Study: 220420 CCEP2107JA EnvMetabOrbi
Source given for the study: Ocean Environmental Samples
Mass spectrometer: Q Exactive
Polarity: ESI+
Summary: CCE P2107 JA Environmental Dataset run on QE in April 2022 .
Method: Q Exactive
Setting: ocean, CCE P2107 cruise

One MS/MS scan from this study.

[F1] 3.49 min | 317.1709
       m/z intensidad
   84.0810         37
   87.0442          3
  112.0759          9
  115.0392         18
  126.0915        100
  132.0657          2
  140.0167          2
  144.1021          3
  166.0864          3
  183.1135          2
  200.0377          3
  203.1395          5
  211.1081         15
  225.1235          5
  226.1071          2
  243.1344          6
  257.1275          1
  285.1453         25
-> C14H25N2O6+; most likely C14H24N2O6 as [M+H]+. No structure assigned. Likely class: Carboxylic acids and derivatives. Confidence 1.00.
